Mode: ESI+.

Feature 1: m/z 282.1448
223.096   100 (C12H15O4+), 282.144   76 (C13H20N3O4+ precursor), 191.070   66 (C11H11O3+), 250.118   53 (C12H16N3O3+), 182.081   26 (C9H12NO3+), 60.056   13, 131.049   12 (C9H7O+), 163.075   12 (C10H11O2+), 208.096   11 (C11H14NO3+), 60.045   9 (C2H6NO+), 197.080   5 (C10H13O4+), 224.104   4, 133.065   4, 103.054   4, 264.096   2, 55.018   2, 145.064   2
Result: Best ion formula, uncertain: C13H20N3O4+. Confidence 0.62. Observed at 125 s.

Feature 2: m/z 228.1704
228.171   100 (C11H22N3O2+ precursor), 186.148   39 (C10H20NO2+), 196.144   21 (C10H18N3O+), 154.123   18 (C9H16NO+), 210.160   18 (C11H20N3O+), 60.056   15, 168.074   10, 170.154   7 (C10H20NO+), 109.101   7 (C8H13+), 168.137   7 (C10H18NO+), 123.117   6 (C9H15+), 95.085   6 (C7H11+), 151.112   5 (C10H15O+), 140.107   5 (C8H14NO+), 88.076   4 (C4H10NO+), 192.150   4 (C11H18N3+), 67.055   4 (C5H7+), 81.070   4 (C6H9+), 56.050   4 (C3H6N+), 111.080   4 (C7H11O+), 167.070   3, 107.085   3 (C8H11+)
Result: Best ion formula, uncertain: C11H22N3O2+. Confidence 0.62. Observed at 126 s.

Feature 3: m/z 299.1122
192.078   100 (C11H12O3+•), 251.091   97 (C13H15O5+), 197.081   71 (C10H13O4+), 235.096   59 (C13H15O4+), 236.067   56 (C12H12O5+•), 223.096   52 (C12H15O4+), 194.057   52 (C10H10O4+•), 220.073   41 (C12H12O4+•), 208.073   41 (C11H12O4+•), 263.091   32 (C14H15O5+), 182.057   31 (C9H10O4+•), 209.081   29 (C11H13O4+), 195.102   22 (C11H15O3+), 281.101   22 (C14H17O6+), 253.107   13 (C13H17O5+), 281.135   13, 299.113   12 (C14H19O7+ precursor), 251.120   10, 179.070   10 (C10H11O3+), 180.079   9, 221.044   9 (C11H9O5+), 258.016   8
Result: Ion formula C14H19O7+; adduct and structure open. Confidence 0.99. Observed at 129 s.

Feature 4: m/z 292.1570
105.037   100 (C4H9OS+), 114.055   48 (C5H8NO2+), 178.053   40 (C6H12NO3S+), 118.086   22 (C5H12NO2+), 58.066   21 (C3H8N+), 122.063   18 (C4H12NOS+), 59.050   11 (C3H7O+), 200.128   11 (C10H18NO3+), 131.129   9, 154.123   9 (C9H16NO+), 56.050   8 (C3H6N+), 228.159   8 (C12H22NO3+), 182.153   6 (C11H20NO+), 246.152   5 (C12H24NO2S+), 148.079   4, 99.081   3, 57.034   3, 274.146   3, 84.081   3, 62.990   3, 77.006   3, 233.093   2
Result: C13H26NO4S+ fits the precursor and fragments; [M+H]+ of C13H25NO4S. Structure not assigned. Observed at 132 s.

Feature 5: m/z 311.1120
221.081   100 (C12H13O4+), 197.080   91 (C10H13O4+), 236.068   34 (C12H12O5+•), 206.057   29 (C11H10O4+•), 223.096   28 (C12H15O4+), 251.091   26 (C13H15O5+), 192.077   24 (C11H12O3+•), 182.057   20 (C9H10O4+•), 275.091   18 (C15H15O5+), 247.096   16 (C14H15O4+), 311.111   15 (C15H19O7+ precursor), 103.039   13 (C4H7O3+), 191.070   12 (C11H11O3+), 293.102   12 (C15H17O6+), 249.075   11 (C13H13O5+), 181.085   11 (C10H13O3+), 97.029   10 (C5H5O2+), 220.073   9, 194.057   8, 195.102   8 (C11H15O3+), 209.081   7 (C11H13O4+), 61.029   7 (C2H5O2+)
Result: Ion formula C15H19O7+; adduct and structure open. Confidence 0.99. Observed at 132 s.

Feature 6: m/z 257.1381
137.060   100 (C8H9O2+), 133.065   68 (C9H9O+), 165.091   34 (C10H13O2+), 172.133   24, 105.070   19 (C8H9+), 163.075   7 (C10H11O2+), 57.034   7 (C3H5O+), 86.035   7, 154.122   6, 183.102   5 (C10H15O3+), 175.075   4, 75.044   4, 239.126   3, 181.086   3, 221.117   3
Result: Likely formula C13H20O5 ([M+H]+, ion C13H21O5+). Confidence 0.99. Observed at 135 s.
Structure candidates for C13H20O5 [M+H]+, most likely first: 2-[4-(3-Hydroxypropyl)-2-methoxyphenoxy]-1,3-propanediol, COc1cc(CCCO)ccc1OC(CO)CO, p=0.49; none of these, p=0.51

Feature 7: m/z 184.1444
60.056   100, 184.144   73 (C9H18N3O+ precursor), 125.096   47 (C8H13O+), 166.134   6 (C9H16N3+), 107.085   6 (C8H11+), 153.054   5, 83.049   3, 138.063   3, 125.060   3, 79.054   3, 142.122   2, 124.112   2
Result: Ion formula C9H18N3O+; adduct and structure open. Confidence 0.94. Observed at 136 s.

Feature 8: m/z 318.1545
158.045   100 (C6H8NO4+), 204.050   67 (C7H10NO6+), 186.039   58 (C7H8NO5+), 84.044   29 (C4H6NO+), 156.065   25 (C7H10NO3+), 114.055   23 (C5H8NO2+), 272.149   19 (C13H22NO5+), 68.050   18 (C4H6N+), 112.039   15 (C5H6NO2+), 128.071   12 (C6H10NO2+), 140.034   12 (C6H6NO3+), 174.076   11 (C7H12NO4+), 318.153   9 (C14H24NO7+ precursor), 99.080   7 (C6H11O+), 71.086   6 (C5H11+), 110.060   6 (C6H8NO+), 85.029   4 (C4H5O2+), 130.050   3, 102.055   2, 254.138   2
Result: Likely formula C14H23NO7 ([M+H]+, ion C14H24NO7+). Class: Carboxylic acids and derivatives. Confidence 0.98. Observed at 138 s.

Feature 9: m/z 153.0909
95.049   100 (C6H7O+), 153.091   20 (C9H13O2+ precursor), 111.080   19 (C7H11O+), 107.085   16 (C8H11+), 93.070   15 (C7H9+), 135.080   12 (C9H11O+), 109.065   11 (C7H9O+), 79.054   11 (C6H7+), 125.096   6 (C8H13O+), 125.059   5, 81.070   5 (C6H9+), 69.034   4 (C4H5O+), 111.044   4, 67.054   3 (C5H7+), 55.055   3 (C4H7+), 110.036   2, 91.054   2 (C7H7+), 117.070   2 (C9H9+)
Result: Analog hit: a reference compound | C=CCc1cc(OC)c(O)cc1C | [M+H]+ | delta -26.0157 | -C2H2. (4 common, 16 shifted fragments) Likely C9H12O2, observed as [M+H]+. Reads as C2H2 fewer. Treat the relationship as a lead only. Observed at 138 s.

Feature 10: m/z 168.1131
168.113   100 (C8H14N3O+ precursor), 125.058   11 (C5H7N3O+•), 112.050   10 (C4H6N3O+), 98.096   8 (C6H12N+), 140.118   4 (C7H14N3+), 81.070   4 (C6H9+), 56.050   3 (C3H6N+), 134.036   2, 81.045   2 (C4H5N2+), 123.091   1 (C7H11N2+), 125.031   1, 126.066   1 (C5H8N3O+), 98.071   1 (C4H8N3+), 126.091   1 (C7H12NO+), 109.065   1 (C7H9O+), 84.056   1 (C3H6N3+)
Result: Likely formula C8H13N3O ([M+H]+, ion C8H14N3O+). Confidence 0.96. Observed at 145 s.
Structure candidates for C8H13N3O [M+H]+, most likely first: CCCCC=C1N=C(N)NC1=O (in silico), p=0.18; CC(C)CC=C1N=C(N)NC1=O (in silico), p=0.05; none of these, p=0.77

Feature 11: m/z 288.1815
288.181   100 (C15H22N5O+ precursor), 229.133   55 (C14H17N2O+), 130.065   47 (C9H8N+), 228.149   33 (C14H18N3+), 271.155   32 (C15H19N4O+), 114.102   16 (C5H12N3+), 72.081   16 (C4H10N+), 140.082   9 (C6H10N3O+), 115.086   8 (C5H11N2O+), 187.086   6 (C11H11N2O+), 159.091   5 (C10H11N2+), 158.060   3 (C10H8NO+), 246.160   3 (C14H20N3O+), 254.128   3, 131.129   2, 60.056   2, 98.060   2, 200.081   1, 97.076   1
Result: Likely formula C15H21N5O ([M+H]+, ion C15H22N5O+). Class: Indoles and derivatives. Confidence 0.99. Observed at 145 s.
Structure candidates for C15H21N5O [M+H]+, most likely first: NC(N)=NCCCCNC(=O)Cc1c[nH]c2ccccc12, p=0.48; none of these, p=0.52

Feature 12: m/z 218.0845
218.084   100 (C9H16NO3S+ precursor), 95.085   79 (C7H11+), 60.056   49, 129.073   48 (C7H13S+), 87.026   46 (C4H7S+), 123.080   21 (C8H11O+), 115.057   20 (C6H11S+), 81.070   18 (C6H9+), 67.055   8 (C5H7+), 61.059   6, 105.070   6 (C8H9+), 93.070   5 (C7H9+), 61.053   5, 73.011   4 (C3H5S+), 69.070   4 (C5H9+), 176.118   4, 113.096   3 (C7H13O+), 96.089   3, 114.099   3, 157.068   3, 55.055   3, 99.080   3
Result: Ion formula C9H16NO3S+; adduct and structure open. Confidence 0.99. Observed at 146 s.

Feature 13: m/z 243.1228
123.080   100 (C8H11O+), 102.091   45, 95.085   36 (C7H11+), 151.075   35 (C9H11O2+), 81.070   25 (C6H9+), 105.070   17 (C8H9+), 243.123   17 (C12H19O5+ precursor), 141.091   15 (C8H13O2+), 187.096   15 (C9H15O4+), 123.117   13 (C9H15+), 169.086   11 (C9H13O3+), 79.054   11 (C6H7+), 95.049   10 (C6H7O+), 62.060   7, 125.096   7 (C8H13O+), 155.070   5 (C8H11O3+), 153.091   4 (C9H13O2+), 87.055   4, 114.091   4, 57.034   4, 67.054   3, 109.065   3
Result: Ion formula C12H19O5+; adduct and structure open. Confidence 0.99. Observed at 147 s.

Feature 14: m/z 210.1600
210.160   100 (C11H20N3O+ precursor), 151.112   29 (C10H15O+), 133.101   9 (C10H13+), 192.113   6, 95.085   6 (C7H11+), 60.056   4, 166.134   3 (C9H16N3+), 107.085   2 (C8H11+), 93.070   2 (C7H9+), 164.118   2 (C9H14N3+), 152.115   2, 150.102   2 (C8H12N3+), 193.142   2, 96.056   2 (C4H6N3+), 192.148   1, 109.101   1 (C8H13+), 105.070   1 (C8H9+), 112.087   1 (C5H10N3+), 81.070   1 (C6H9+), 81.034   1 (C5H5O+), 98.071   1, 91.054   1
Result: Likely formula C11H19N3O ([M+H]+, ion C11H20N3O+). Confidence 0.77. Observed at 147 s.

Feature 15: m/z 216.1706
60.056   100, 216.171   15 (C10H22N3O2+ precursor), 95.085   11 (C7H11+), 113.096   7 (C7H13O+), 157.122   4 (C9H17O2+), 198.160   4, 121.101   3, 93.070   3
Result: Best ion formula, uncertain: C10H22N3O2+. Confidence 0.75. Observed at 148 s.

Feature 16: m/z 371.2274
89.060   100 (C4H9O2+), 133.086   50 (C6H13O3+), 177.112   11 (C8H17O4+), 87.044   3, 371.233   3, 107.070   3
Result: Ion formula C16H35O9+; adduct and structure open. Class: Organooxygen compounds. Confidence 0.99. Observed at 149 s.

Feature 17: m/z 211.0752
211.075   100 (C14H11O2+ precursor), 183.080   22 (C13H11O+), 155.085   15 (C12H11+), 165.070   12 (C13H9+), 99.044   10, 193.065   6 (C14H9O+), 181.065   6 (C13H9O+), 153.091   6, 193.085   6, 153.070   5 (C12H9+), 193.122   5, 70.065   4, 109.065   4, 168.057   4 (C12H8O+•), 105.070   4, 86.096   4, 123.080   4, 135.080   4, 133.101   4, 151.112   3, 71.049   3, 93.070   3
Result: Level 4: C14H11O2+. Observed at 151 s.

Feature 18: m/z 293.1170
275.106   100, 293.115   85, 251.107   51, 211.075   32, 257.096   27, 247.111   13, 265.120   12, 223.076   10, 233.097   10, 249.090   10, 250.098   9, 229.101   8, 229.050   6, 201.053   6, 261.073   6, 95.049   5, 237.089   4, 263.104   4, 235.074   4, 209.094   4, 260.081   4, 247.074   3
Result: Not annotated. Observed at 152 s.

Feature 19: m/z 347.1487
175.075   100 (C11H11O2+), 181.086   82 (C10H13O3+), 167.070   78 (C9H11O3+), 147.044   37 (C9H7O2+), 149.059   29 (C9H9O2+), 301.107   25 (C17H17O5+), 153.054   21 (C8H9O3+), 107.049   20 (C7H7O+), 121.065   18 (C8H9O+), 129.070   18 (C10H9+), 137.060   18 (C8H9O2+), 157.065   17 (C11H9O+), 147.080   14 (C10H11O+), 271.096   13 (C16H15O4+), 123.044   12 (C7H7O2+), 180.078   11 (C10H12O3+•), 193.085   11 (C11H13O3+), 163.076   11 (C10H11O2+), 243.102   10 (C15H15O3+), 161.059   10 (C10H9O2+), 179.070   9 (C10H11O3+), 211.075   9 (C14H11O2+)
Result: Ion formula C19H23O6+; adduct and structure open. Confidence 1.00. Observed at 153 s.

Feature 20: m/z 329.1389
175.075   100 (C11H11O2+), 181.086   77 (C10H13O3+), 167.070   40 (C9H11O3+), 107.049   28 (C7H7O+), 329.138   23 (C19H21O5+ precursor), 297.111   17 (C18H17O4+), 129.070   15 (C10H9+), 157.065   13 (C11H9O+), 149.060   12 (C9H9O2+), 60.056   12, 121.065   11 (C8H9O+), 283.124   11, 161.059   11 (C10H9O2+), 167.033   10 (C8H7O4+), 153.054   10 (C8H9O3+), 137.060   10 (C8H9O2+), 162.067   9, 147.081   7 (C10H11O+), 123.044   7 (C7H7O2+), 251.106   7 (C17H15O2+), 311.127   6 (C19H19O4+), 265.110   6
Result: Ion formula C19H21O5+; adduct and structure open. Confidence 0.97. Observed at 154 s.

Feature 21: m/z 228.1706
228.171   100 (C11H22N3O2+ precursor), 196.144   47 (C10H18N3O+), 60.056   17, 128.107   11 (C7H14NO+), 210.160   9 (C11H20N3O+), 178.133   7 (C10H16N3+), 111.080   6 (C7H11O+), 69.034   4 (C4H5O+), 154.123   3 (C9H16NO+), 109.101   3 (C8H13+), 71.049   3 (C4H7O+), 96.055   3 (C4H6N3+), 67.054   3 (C5H7+), 168.138   3 (C10H18NO+), 186.185   3, 83.086   2 (C6H11+), 100.112   2 (C6H14N+), 210.117   2, 192.150   2 (C11H18N3+), 114.066   2, 186.149   2, 151.111   1
Result: Likely formula C11H21N3O2 ([M+H]+, ion C11H22N3O2+). Confidence 0.81. Observed at 155 s.

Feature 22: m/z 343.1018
181.049   100 (C9H9O4+), 81.034   12 (C5H5O+), 325.092   9 (C15H17O8+), 140.047   8, 109.028   7 (C6H5O2+), 85.028   5 (C4H5O2+), 155.070   5, 69.034   4 (C4H5O+), 171.065   3, 97.028   3, 127.039   2, 199.060   2 (C9H11O5+)
Result: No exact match. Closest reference: Glucopyranose, 1-O-[(2E)-3-(2-hydroxyphenyl)-1-oxo-2-propen-1-yl]-, O=C(C=Cc1ccccc1O)OC1OC(CO)C(O)C(O)C1O ([M+H-H2O]+ 309.0969), shifted by +34.0055 (+H2O2). 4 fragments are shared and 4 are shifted. That gives C15H19O9+. The scaffold is a hypothesis. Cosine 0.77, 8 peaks. Observed at 155 s.

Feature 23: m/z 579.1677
579.166   100 (C25H32NaO14+ precursor), 205.047   21 (C9H10NaO4+), 237.074   17 (C10H14NaO5+), 236.066   11, 365.083   9 (C15H18NaO9+), 175.037   6 (C8H8NaO3+), 77.878   5, 441.007   5
Result: Likely formula C25H32O14 ([M+Na]+, ion C25H32NaO14+). Class: Tannins. Confidence 0.98. Observed at 158 s.
Structure candidates for C25H32O14 [M+Na]+, most likely first: COc1cc(C(O)C(O)CO)ccc1OC1OC(COC(=O)c2cc(OC)c(O)c(OC)c2)C(O)C(O)C1O (in silico), p=0.15; COc1cc(C(=O)OCC2OC(Oc3c(OC)cc(C(O)CO)cc3OC)C(O)C(O)C2O)cc(OC)c1O (in silico), p=0.03; none of these, p=0.82

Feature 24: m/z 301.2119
187.107   100 (C8H15N2O3+), 114.091   53 (C6H12NO+), 84.081   48 (C5H10N+), 70.065   31 (C4H8N+), 112.076   28 (C6H10NO+), 301.212   16 (C15H29N2O4+ precursor), 128.070   12 (C6H10NO2+), 255.206   12 (C14H27N2O2+), 157.133   8 (C8H17N2O+), 159.076   6 (C6H11N2O3+), 72.081   5 (C4H10N+), 72.045   5 (C3H6NO+), 143.118   4 (C7H15N2O+), 98.096   4, 189.047   3, 185.092   3, 133.076   3, 131.118   3, 126.091   2, 198.067   2
Result: Ion formula C15H29N2O4+; adduct and structure open. Confidence 0.99. Observed at 159 s.

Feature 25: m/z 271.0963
271.096   100 (C16H15O4+ precursor), 211.075   91 (C14H11O2+), 183.080   90 (C13H11O+), 165.070   86 (C13H9+), 193.063   33, 221.060   29 (C15H9O2+), 155.085   24 (C12H11+), 153.069   24 (C12H9+), 119.049   20 (C8H7O+), 181.065   18 (C13H9O+), 91.054   17 (C7H7+), 239.070   14 (C15H11O3+), 137.059   11 (C8H9O2+), 212.083   11 (C14H12O2+•), 186.149   11, 243.100   9, 242.094   9, 121.065   8 (C8H9O+), 228.078   8, 196.052   8, 141.070   7 (C11H9+), 55.018   7 (C3H3O+)
Result: Ion formula C16H15O4+; adduct and structure open. Class: Stilbenes. Confidence 1.00. Observed at 161 s.

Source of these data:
Source given for the study: environmental samples
Instrument: Q Exactive
Method: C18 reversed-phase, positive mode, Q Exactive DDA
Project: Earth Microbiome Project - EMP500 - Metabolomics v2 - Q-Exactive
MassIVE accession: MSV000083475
